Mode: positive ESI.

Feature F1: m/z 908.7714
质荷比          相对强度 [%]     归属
563.503      13           C36H67O4+
575.501      9            C37H67O4+
589.517      15           C38H69O4+
609.486      4            C40H65O4+
611.504      4            C40H67O4+
621.484      2
623.500      4
635.503      5            C42H67O4+
891.738      6
908.768      100          C58H102NO6+ (precursor)
Annotation: Ion formula C58H102NO6+; adduct and structure open. Likely class: Glycerolipids. Eluted at 10.2 min.

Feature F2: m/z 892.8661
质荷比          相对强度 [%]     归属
577.520      15
591.570      11           C39H75O3+
593.584      86           C39H77O3+
619.601      100          C41H79O3+
621.613      19
647.633      5            C43H83O3+
827.649      7
857.710      8
875.837      18
892.866      89           C57H114NO5+ (precursor)
Annotation: Tentative composition C57H114NO5+. Eluted at 11.6 min.

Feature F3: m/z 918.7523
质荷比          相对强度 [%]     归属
311.242      4
337.274      4            C21H37O3+
573.487      52           C37H65O4+
597.487      3            C39H65O4+
599.503      35           C39H67O4+
621.487      23           C41H65O4+
623.503      6            C41H67O4+
647.504      16           C43H67O4+
901.728      20           C59H97O6+ loss of NH3
918.752      100          C59H100NO6+ (precursor)
Annotation: Lipid: TG 56:9 (C59H96O6, [M+NH4]+). Only the total of carbons and double bonds is known. Eluted at 9.9 min.

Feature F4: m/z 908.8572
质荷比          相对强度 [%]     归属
509.457      2
523.467      3
551.503      7            C35H67O4+
563.575      12
579.527      6
607.563      24           C39H75O4+
635.601      22           C41H79O4+
663.628      11           C43H83O4+
848.834      2
908.858      100          C57H114NO6+ (precursor)
Annotation: Tentative: TG 54:0 (C57H110O6, [M+NH4]+). Compound class: triacylglycerol. Eluted at 11.4 min.

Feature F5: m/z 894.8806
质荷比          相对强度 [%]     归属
551.503      6
579.534      10
593.585      32           C39H77O3+
621.616      100          C41H81O3+
649.650      3
859.711      2
877.856      11           C57H113O5+ loss of NH3
894.881      54           C57H116NO5+ (precursor)
Annotation: Tentative composition C57H116NO5+. Eluted at 11.9 min.

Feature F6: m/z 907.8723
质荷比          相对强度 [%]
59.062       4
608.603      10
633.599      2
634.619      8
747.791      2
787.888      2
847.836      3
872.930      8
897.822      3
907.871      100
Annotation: Not annotated. Eluted at 11.6 min.

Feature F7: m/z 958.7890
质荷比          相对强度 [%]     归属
612.603      5
613.520      15           C40H69O4+
625.530      2
637.518      4            C42H69O4+
649.519      6            C43H69O4+
876.712      8            C56H94NO6+ loss of C6H10
940.853      14
941.755      3            C62H101O6+ loss of NH3
953.746      5
958.784      100          C62H104NO6+ (precursor)
Annotation: Precursor ion composition C62H104NO6+; no structure assigned. Eluted at 10.2 min.

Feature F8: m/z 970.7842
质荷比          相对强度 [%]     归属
339.290      6            C21H39O3+
623.502      9            C41H67O4+
625.518      45           C41H69O4+
647.502      5            C43H67O4+
649.519      25           C43H69O4+
651.532      5            C43H71O4+
671.503      7            C45H67O4+
697.519      6            C47H69O4+
953.757      14           C63H101O6+ loss of NH3
970.783      100          C63H104NO6+ (precursor)
Annotation: triacylglycerol; TG 60:11; C63H100O6; [M+NH4]+. Sum composition; the individual chains are not resolved. Eluted at 10.1 min.

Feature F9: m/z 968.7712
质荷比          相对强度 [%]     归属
337.273      5            C21H37O3+
339.289      17           C21H39O3+
623.500      67           C41H67O4+
647.502      24           C43H67O4+
649.516      57           C43H69O4+
669.486      20           C45H65O4+
671.502      6            C45H67O4+
951.741      29           C63H99O6+ loss of NH3
965.650      5
968.765      100          C63H102NO6+ (precursor)
Annotation: triacylglycerol; TG 60:12; C63H98O6; [M+NH4]+. Eluted at 9.9 min.

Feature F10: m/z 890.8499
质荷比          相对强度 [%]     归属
575.501      17
589.554      10           C39H73O3+
591.572      12           C39H75O3+
593.586      100          C39H77O3+
603.535      5
617.585      69           C41H77O3+
619.601      12           C41H79O3+
873.823      12           C57H109O5+ loss of NH3
873.904      3
890.851      99           C57H112NO5+ (precursor)
Annotation: Tentative composition C57H112NO5+. Eluted at 11.3 min.

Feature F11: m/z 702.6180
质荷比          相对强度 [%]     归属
147.117      2
161.132      3
257.226      2
369.351      18           C27H45+
381.351      13           C28H45+
383.368      100          C28H47+
702.617      37           C48H80NO2+ (precursor)
Annotation: Ion formula C48H80NO2+; adduct and structure open. Likely class: Steroids and steroid derivatives. Eluted at 10.6 min.

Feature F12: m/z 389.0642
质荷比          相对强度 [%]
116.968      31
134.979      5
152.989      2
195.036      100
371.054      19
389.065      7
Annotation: No annotation. Eluted at 11.5 min.

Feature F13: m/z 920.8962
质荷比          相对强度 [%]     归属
577.517      18
593.586      5            C39H77O3+
605.546      6
619.602      24           C41H79O3+
621.617      94           C41H81O3+
647.633      100          C43H83O3+
649.648      15           C43H85O3+
675.668      6            C45H87O3+
903.869      17
920.901      98           C59H118NO5+ (precursor)
Annotation: Tentative composition C59H118NO5+. Eluted at 11.9 min.

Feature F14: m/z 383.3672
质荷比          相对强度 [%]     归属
109.102      4            C8H13+
135.117      5            C10H15+
147.118      9            C11H15+
149.133      3            C11H17+
161.134      10           C12H17+
175.147      4            C13H19+
215.182      4
243.212      4            C18H27+
273.257      4            C20H33+
383.368      100          C28H47+ (precursor)
Annotation: Ion formula C28H47+; adduct and structure open. Likely class: Steroids and steroid derivatives. Eluted at 11.0 min.
Chance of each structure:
Campesterol, CC(C)C(C)CCC(C)C1CCC2C3CC=C4CC(O)CCC4(C)C3CCC12C as [M+H-H2O]+: 30%
6alpha-hydroxycampestanol, CC(C)C(C)CCC(C)C1CCC2C3CC(O)C4CC(O)CCC4(C)C3CCC12C as [M+H-2H2O]+: 4%
something else: 66%

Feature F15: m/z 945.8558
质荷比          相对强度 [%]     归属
59.064       4
97.078       4
618.559      3
633.582      3
645.568      2
646.574      6            C41H76NO4+
871.774      5            C56H103O6+ loss of C3H10N2
872.772      47           C55H102NO6+ loss of C4H11N
928.951      3
945.859      100          C59H113N2O6+ (precursor)
Annotation: Ion formula C59H113N2O6+; adduct and structure open. This ion alone may not settle the call. Eluted at 11.0 min.

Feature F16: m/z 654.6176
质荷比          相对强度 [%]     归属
147.117      4            C11H15+
161.132      9            C12H17+
215.171      3
233.224      3
243.211      6            C18H27+
367.337      25           C27H43+
369.351      100          C27H45+
381.348      5
383.363      4
654.620      16           C44H80NO2+ (precursor)
Annotation: cholesteryl ester; CE 17:1; C44H76O2; [M+NH4]+. Double-bond position and branching are not determined. Eluted at 11.0 min.

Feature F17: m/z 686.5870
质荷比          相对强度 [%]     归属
147.117      3
161.133      5            C12H17+
243.205      4
255.207      7
259.243      3
287.269      3
367.337      62           C27H43+
369.351      100          C27H45+
669.566      3
686.587      42           C47H76NO2+ (precursor)
Annotation: Fragments are those of a cholesteryl ester. Mass fits CE 20:6, C47H72O2, as [M+NH4]+. Eluted at 10.3 min.

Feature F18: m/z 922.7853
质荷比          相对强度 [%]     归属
285.221      7            C20H29O+
339.289      13           C21H39O3+
575.501      22           C37H67O4+
601.516      31           C39H69O4+
603.531      78
623.500      50           C41H67O4+
625.517      20           C41H69O4+
649.517      17           C43H69O4+
905.755      40           C59H101O6+ loss of NH3
922.780      100          C59H104NO6+ (precursor)
Annotation: [M+NH4]+ of TG 56:7, C59H100O6 (rule-based lipid annotation). Eluted at 10.3 min.

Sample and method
Organism or sample type: Mus musculus
Material: Plasma
Method: positive ion mode
Genotype: db/m control
Health: control
Data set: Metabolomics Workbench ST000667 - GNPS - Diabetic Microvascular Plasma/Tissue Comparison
